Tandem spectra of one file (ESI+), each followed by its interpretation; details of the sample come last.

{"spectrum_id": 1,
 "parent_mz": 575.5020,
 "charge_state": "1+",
 "peakList": [[91.054,20,"C7H7+"],[93.070,52,"C7H9+"],[95.085,408,"C7H11+"],[97.101,96,"C7H13+"],[105.070,22,"C8H9+"],[107.085,58,"C8H11+"],[109.101,290,"C8H13+"],[111.117,37,"C8H15+"],[119.085,25,"C9H11+"],[121.101,117,"C9H13+"],[123.117,198,"C9H15+"],[133.101,49,"C10H13+"],[135.117,90,"C10H15+"],[137.132,112,"C10H17+"],[147.117,48,"C11H15+"],[149.132,71,"C11H17+"],[151.148,45,"C11H19+"],[161.132,54,"C12H17+"],[163.148,57,"C12H19+"],[165.164,24,"C12H21+"],[175.148,52,"C13H19+"],[189.163,25,"C14H21+"],[239.237,108,"C16H31O+"],[245.226,87,"C18H29+"],[263.237,260,"C18H31O+"],[313.274,81,"C19H37O3+"],[319.263,21,"C21H35O2+"],[575.503,999,"C37H67O4+ precursor"]]}
-> Ion formula C37H67O4+; adduct and structure open. Class: Glycerolipids. Retention time: 22.4 min.

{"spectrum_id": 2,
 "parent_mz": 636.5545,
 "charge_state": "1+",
 "peakList": [[95.085,106,"C7H11+"],[97.101,60,"C7H13+"],[107.085,42,"C8H11+"],[109.101,114,"C8H13+"],[121.101,78,"C9H13+"],[123.117,74,"C9H15+"],[133.101,33],[135.117,65,"C10H15+"],[137.133,32],[149.132,68,"C11H17+"],[163.148,49,"C12H19+"],[245.227,45],[263.236,71,"C18H31O+"],[265.252,66,"C18H33O+"],[283.260,32],[309.278,45,"C20H37O2+"],[337.273,945,"C21H37O3+"],[339.289,999,"C21H39O3+"],[601.518,336,"C39H69O4+"]]}
-> Level 3: DG 18:1_18:2 | C39H70O5 | [M+NH4]+. Retention time: 22.5 min.

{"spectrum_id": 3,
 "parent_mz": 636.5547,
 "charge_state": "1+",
 "peakList": [[95.085,102,"C7H11+"],[149.130,105],[199.830,61],[263.236,74,"C18H31O+"],[283.262,139,"C18H35O2+"],[309.278,107,"C20H37O2+"],[311.680,69],[337.273,863,"C21H37O3+"],[339.288,999,"C21H39O3+"],[342.268,72],[377.199,63],[592.867,62],[601.519,287,"C39H69O4+"]]}
-> Level 3: DG 18:1_18:2 | C39H70O5 | [M+NH4]+. Retention time: 22.6 min.

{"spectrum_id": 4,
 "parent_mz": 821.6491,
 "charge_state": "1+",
 "peakList": [[146.982,115,"C2H5NaO4P+"],[598.591,32],[638.583,999],[762.576,312,"C43H82NNaO6P+"]]}
-> Likely formula C46H91N2O6P ([M+Na]+, ion C46H91N2NaO6P+). Class: Sphingolipids. Retention time: 22.7 min.

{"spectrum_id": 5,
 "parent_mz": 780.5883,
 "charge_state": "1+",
 "peakList": [[91.054,124,"C7H7+"],[93.069,98,"C7H9+"],[95.085,117,"C7H11+"],[97.064,42,"C6H9O+"],[107.085,86,"C8H11+"],[109.101,54,"C8H13+"],[117.070,65,"C9H9+"],[119.085,185,"C9H11+"],[121.101,114,"C9H13+"],[123.080,35],[129.054,145,"C6H9O3+"],[131.085,88,"C10H11+"],[133.101,134,"C10H13+"],[135.117,54,"C10H15+"],[145.101,65,"C11H13+"],[147.117,76,"C11H15+"],[157.101,74,"C12H13+"],[159.117,37],[161.132,48,"C12H17+"],[171.117,67,"C13H15+"],[175.148,48,"C13H19+"],[185.132,38],[203.179,239,"C15H23+"],[269.226,102,"C20H29+"],[322.346,335,"C22H44N+"],[340.357,37],[361.273,999,"C23H37O3+"],[420.323,475,"C22H47NO4P+"]]}
-> Ion formula C45H83NO7P+; adduct and structure open. Class: Glycerophospholipids. Retention time: 23.1 min.

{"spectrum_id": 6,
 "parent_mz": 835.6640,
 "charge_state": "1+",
 "peakList": [[146.982,175,"C2H5NaO4P+"],[652.601,999],[653.605,678],[654.612,47],[776.594,399,"C44H84NNaO6P+"],[777.597,292],[835.668,31,"C47H93N2NaO6P+ precursor"]]}
-> [M+Na]+ of SM 42:2;O2, C47H93N2O6P. Retention time: 23.2 min.

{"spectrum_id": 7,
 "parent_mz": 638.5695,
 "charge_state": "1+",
 "peakList": [[95.085,38],[121.101,31],[265.253,50],[283.263,456,"C18H35O2+"],[311.294,430,"C20H39O2+"],[339.289,999,"C21H39O3+"],[603.534,216,"C39H71O4+"]]}
-> Head-group and chain ions give diacylglycerol: DG 18:1_18:1, C39H72O5, [M+NH4]+. Chain lengths come from the fragments; sn-positions and double-bond positions are open. Retention time: 23.4 min.

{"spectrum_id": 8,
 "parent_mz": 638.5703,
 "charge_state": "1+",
 "peakList": [[283.263,999,"C18H35O2+"],[311.294,979,"C20H39O2+"]]}
-> Likely formula C39H72O5 ([M+NH4]+, ion C39H76NO5+). Class: Glycerolipids. Retention time: 23.5 min.

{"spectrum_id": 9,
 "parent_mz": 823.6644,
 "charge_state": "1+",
 "peakList": [[146.982,111,"C2H5NaO4P+"],[640.600,999],[764.592,430,"C43H84NNaO6P+"],[823.666,34,"C46H93N2NaO6P+ precursor"]]}
-> Likely formula C46H93N2O6P ([M+Na]+, ion C46H93N2NaO6P+). Class: Sphingolipids. Retention time: 23.9 min.

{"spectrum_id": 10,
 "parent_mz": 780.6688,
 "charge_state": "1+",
 "peakList": [[250.253,83,"C17H32N+"],[252.268,128,"C17H34N+"],[264.268,999,"C18H34N+"],[265.272,31],[282.279,120,"C18H36NO+"],[602.623,45,"C41H80NO+"]]}
-> Likely formula C47H91NO8 ([M+H-H2O]+, ion C47H90NO7+). Class: Sphingolipids. Retention time: 24.0 min.

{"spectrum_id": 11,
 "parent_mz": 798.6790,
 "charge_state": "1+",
 "peakList": [[125.000,45],[184.073,999],[185.077,57],[250.254,43],[252.269,51,"C17H34N+"],[264.268,523,"C18H34N+"],[282.278,87,"C18H36NO+"],[515.372,31]]}
-> Level 3: HexCer 18:1;O2/23:0 | C47H91NO8 | [M+H]+. Double-bond positions are not determined. Retention time: 24.0 min.

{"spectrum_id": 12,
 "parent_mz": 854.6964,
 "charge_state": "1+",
 "peakList": [[184.073,999,"C5H15NO4P+"],[185.074,36],[794.760,205],[795.738,224]]}
-> ether phosphatidylcholine; PC O-42:3; C50H96NO7P; [M+H]+. Only the total of carbons and double bonds is known. Retention time: 24.1 min.

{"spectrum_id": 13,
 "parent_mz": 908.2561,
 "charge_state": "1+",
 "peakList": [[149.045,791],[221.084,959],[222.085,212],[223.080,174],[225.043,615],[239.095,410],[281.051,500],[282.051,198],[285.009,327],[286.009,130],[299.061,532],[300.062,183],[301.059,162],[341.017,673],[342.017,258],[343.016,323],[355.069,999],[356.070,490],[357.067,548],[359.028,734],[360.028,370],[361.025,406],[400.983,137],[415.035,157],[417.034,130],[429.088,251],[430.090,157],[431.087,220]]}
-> Unknown. Retention time: 24.2 min.

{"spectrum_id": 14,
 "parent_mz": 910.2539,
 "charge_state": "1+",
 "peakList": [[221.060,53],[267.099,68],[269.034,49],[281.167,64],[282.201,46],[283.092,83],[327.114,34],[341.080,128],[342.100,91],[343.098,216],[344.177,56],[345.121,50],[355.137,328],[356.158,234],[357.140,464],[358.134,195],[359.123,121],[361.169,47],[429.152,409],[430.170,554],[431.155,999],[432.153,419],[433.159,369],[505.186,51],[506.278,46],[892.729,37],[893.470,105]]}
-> Unassigned. Retention time: 24.2 min.

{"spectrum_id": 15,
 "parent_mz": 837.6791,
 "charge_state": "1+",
 "peakList": [[146.982,130,"C2H5NaO4P+"],[654.616,999],[655.619,173],[778.607,438,"C44H86NNaO6P+"],[779.612,85],[837.682,36,"C47H95N2NaO6P+ precursor"]]}
-> Likely formula C47H95N2O6P ([M+Na]+, ion C47H95N2NaO6P+). Class: Sphingolipids. Retention time: 24.2 min.

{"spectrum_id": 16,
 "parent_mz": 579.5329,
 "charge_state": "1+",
 "peakList": [[95.085,468,"C7H11+"],[97.101,185,"C7H13+"],[109.101,342,"C8H13+"],[111.116,91,"C8H15+"],[123.117,206,"C9H15+"],[125.132,25,"C9H17+"],[137.132,98,"C10H17+"],[151.148,38,"C11H19+"],[165.164,20,"C12H21+"],[221.226,25,"C16H29+"],[239.237,144,"C16H31O+"],[249.257,23,"C18H33+"],[267.268,85,"C18H35O+"],[579.534,999,"C37H71O4+ precursor"]]}
-> Ion formula C37H71O4+; adduct and structure open. Retention time: 24.3 min.

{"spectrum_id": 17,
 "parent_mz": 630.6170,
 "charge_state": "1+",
 "peakList": [[252.269,141,"C17H34N+"],[264.268,999,"C18H34N+"],[265.272,125],[282.279,233,"C18H36NO+"]]}
-> Fragments are those of a ceramide. Mass fits Cer 18:1;O2/24:1, C42H81NO3, as [M+H-H2O]+. Retention time: 24.4 min.

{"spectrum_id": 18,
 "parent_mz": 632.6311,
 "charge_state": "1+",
 "peakList": [[252.269,141,"C17H34N+"],[253.272,68],[264.268,999,"C18H34N+"],[265.272,532],[266.284,118,"C18H36N+"],[282.279,237,"C18H36NO+"],[283.282,125],[614.623,92,"C42H80NO+"]]}
-> Cer 18:1;O2/24:0, C42H83NO3, [M+H-H2O]+; ceramide by its class-specific fragments. Retention time: 24.5 min.

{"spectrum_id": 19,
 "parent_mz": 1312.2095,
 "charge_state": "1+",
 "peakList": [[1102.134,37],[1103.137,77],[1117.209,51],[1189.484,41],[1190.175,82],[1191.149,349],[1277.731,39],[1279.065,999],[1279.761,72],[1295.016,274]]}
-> Not annotated. Retention time: 24.6 min.

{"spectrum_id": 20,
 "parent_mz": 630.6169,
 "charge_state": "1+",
 "peakList": [[250.253,90,"C17H32N+"],[252.268,129,"C17H34N+"],[262.253,686,"C18H32N+"],[264.268,999,"C18H34N+"],[280.263,141,"C18H34NO+"],[282.279,202,"C18H36NO+"],[612.608,37],[630.619,33,"C42H80NO2+ precursor"]]}
-> Level 3: Cer 42:2;O2 | C42H81NO3 | [M+H-H2O]+. Sum composition; the individual chains are not resolved. Retention time: 24.6 min.

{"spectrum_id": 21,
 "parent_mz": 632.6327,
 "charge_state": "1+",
 "peakList": [[252.269,142,"C17H34N+"],[264.268,999,"C18H34N+"],[265.272,144],[282.279,245,"C18H36NO+"],[283.282,33],[368.388,31]]}
-> Ion formula C42H82NO2+; adduct and structure open. Class: Sphingolipids. Retention time: 25.3 min.

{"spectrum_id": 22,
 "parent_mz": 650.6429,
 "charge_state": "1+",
 "peakList": [[109.101,53,"C8H13+"],[177.143,37],[187.919,30],[197.009,38],[219.819,34],[252.268,90,"C17H34N+"],[264.268,999,"C18H34N+"],[282.278,394,"C18H36NO+"],[284.293,57],[300.290,420,"C18H38NO2+"],[328.321,75,"C20H42NO2+"],[368.393,50],[380.281,42],[397.081,38],[504.384,39],[518.846,39],[553.549,34],[561.425,31],[569.376,34],[632.632,156,"C42H82NO2+"],[650.646,636,"C42H84NO3+ precursor"]]}
-> Lipid: Cer 18:1;O2/24:0 (C42H83NO3, [M+H]+). Retention time: 25.3 min.

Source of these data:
Source: Homo sapiens
MS platform: LTQ Velos ETD
Study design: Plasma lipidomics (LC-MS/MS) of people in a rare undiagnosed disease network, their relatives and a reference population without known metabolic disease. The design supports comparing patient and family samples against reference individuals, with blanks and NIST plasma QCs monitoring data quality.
Method: LC-MS/MS lipidomics positive mode
Material: blood plasma
Clinical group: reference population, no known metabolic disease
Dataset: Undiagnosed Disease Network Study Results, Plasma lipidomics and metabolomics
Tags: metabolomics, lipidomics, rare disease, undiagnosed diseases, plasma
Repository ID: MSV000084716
